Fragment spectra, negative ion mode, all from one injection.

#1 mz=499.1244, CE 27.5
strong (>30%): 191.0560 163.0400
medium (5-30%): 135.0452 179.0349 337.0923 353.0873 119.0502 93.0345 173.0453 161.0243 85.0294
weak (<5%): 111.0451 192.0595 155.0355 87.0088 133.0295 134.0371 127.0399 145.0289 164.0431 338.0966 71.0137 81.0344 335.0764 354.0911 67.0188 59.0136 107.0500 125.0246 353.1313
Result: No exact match. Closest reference: Isochlorogenic acid A, O=C(C=Cc1ccc(O)c(O)c1)OC1CC(O)(C(=O)O)CC(OC(=O)C=Cc2ccc(O)c(O)c2)C1O ([M-H]- 515.1195), shifted by -15.9949 (-O). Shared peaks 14, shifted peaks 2. Ion C25H23O11-, neutral C25H24O11. Suggests one oxygen fewer (a deoxy form). Treat the relationship as a lead only. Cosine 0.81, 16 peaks.
Assigned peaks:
- m/z 353.0873 C16H17O9- (C9H6O2 lost)
- m/z 337.0923 C16H17O8- (C9H6O3 lost)
- m/z 191.0560 C7H11O6-
- m/z 179.0349 C9H7O4-
- m/z 173.0453 C7H9O5-
- m/z 163.0400 C9H7O3-
- m/z 161.0243 C9H5O3-
- m/z 155.0355 C7H7O4-
- m/z 145.0289 C9H5O2-
- m/z 135.0452 C8H7O2-
- m/z 133.0295 C8H5O2-
- m/z 127.0399 C6H7O3-
- m/z 119.0502 C8H7O-
- m/z 111.0451 C6H7O2-
- m/z 107.0500 C7H7O-
- m/z 93.0345 C6H5O-
- m/z 87.0088 C3H3O3-
- m/z 85.0294 C4H5O2-
- m/z 71.0137 C3H3O2-
- m/z 59.0136 C2H3O2-

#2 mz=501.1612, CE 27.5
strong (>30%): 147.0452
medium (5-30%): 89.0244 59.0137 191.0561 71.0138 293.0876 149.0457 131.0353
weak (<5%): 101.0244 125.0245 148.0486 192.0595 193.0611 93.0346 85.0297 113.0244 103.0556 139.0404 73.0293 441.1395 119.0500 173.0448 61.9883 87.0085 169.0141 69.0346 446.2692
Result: Composition C22H29O13-; not identified further. Class: Cinnamic acids and derivatives.
Assigned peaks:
- m/z 293.0876 C11H17O9-
- m/z 191.0561 C7H11O6-
- m/z 149.0457 C5H9O5-
- m/z 147.0452 C9H7O2-
- m/z 131.0353 C5H7O4-
- m/z 125.0245 C6H5O3-
- m/z 101.0244 C4H5O3-
- m/z 89.0244 C3H5O3-
- m/z 71.0138 C3H3O2-
- m/z 59.0137 C2H3O2-

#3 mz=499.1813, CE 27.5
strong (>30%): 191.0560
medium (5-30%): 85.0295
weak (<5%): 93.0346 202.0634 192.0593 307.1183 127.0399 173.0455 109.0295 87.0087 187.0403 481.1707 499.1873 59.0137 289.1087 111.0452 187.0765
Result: Ion C23H31O12-, likely [M-H]- of C23H32O12; structure open. Class: Organooxygen compounds.
Assigned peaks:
- m/z 499.1873 C23H31O12- (precursor)
- m/z 191.0560 C7H11O6-
- m/z 85.0295 C4H5O2-

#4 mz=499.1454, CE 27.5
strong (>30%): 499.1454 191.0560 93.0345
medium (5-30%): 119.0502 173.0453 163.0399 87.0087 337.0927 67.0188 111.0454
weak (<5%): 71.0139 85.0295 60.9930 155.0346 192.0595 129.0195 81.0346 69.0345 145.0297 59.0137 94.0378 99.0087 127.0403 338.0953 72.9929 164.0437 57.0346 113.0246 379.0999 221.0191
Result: Ion C22H27O13-, likely [M-H]- of C22H28O13; structure open.
Assigned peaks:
- m/z 499.1454 C22H27O13- (precursor)
- m/z 337.0927 C16H17O8- (C6H10O5 lost)
- m/z 191.0560 C7H11O6-
- m/z 173.0453 C7H9O5-
- m/z 163.0399 C9H7O3-
- m/z 119.0502 C8H7O-
- m/z 111.0454 C6H7O2-
- m/z 93.0345 C6H5O-
- m/z 87.0087 C3H3O3-
- m/z 85.0295 C4H5O2-
- m/z 71.0139 C3H3O2-
- m/z 67.0188 C4H3O-
- m/z 60.9930 CHO3-

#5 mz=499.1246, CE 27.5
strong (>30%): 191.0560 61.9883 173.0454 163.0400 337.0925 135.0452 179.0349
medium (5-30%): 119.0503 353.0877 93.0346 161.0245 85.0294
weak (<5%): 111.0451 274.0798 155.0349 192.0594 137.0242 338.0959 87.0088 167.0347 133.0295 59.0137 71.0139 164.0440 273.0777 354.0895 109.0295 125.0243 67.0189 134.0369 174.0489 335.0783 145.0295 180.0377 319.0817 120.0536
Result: Composition C25H23O11-; not identified further.
Assigned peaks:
- m/z 353.0877 C16H17O9- (C9H6O2 lost)
- m/z 337.0925 C16H17O8- (C9H6O3 lost)
- m/z 191.0560 C7H11O6-
- m/z 179.0349 C9H7O4-
- m/z 173.0454 C7H9O5-
- m/z 163.0400 C9H7O3-
- m/z 161.0245 C9H5O3-
- m/z 135.0452 C8H7O2-
- m/z 119.0503 C8H7O-
- m/z 111.0451 C6H7O2-
- m/z 93.0346 C6H5O-
- m/z 85.0294 C4H5O2-

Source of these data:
Organism listed for the study: Nyssa sinensis
Acquired on: Q Exactive
Project: Reference metabolome of Nyssa sinensis, several tissues, redundant spectra removed
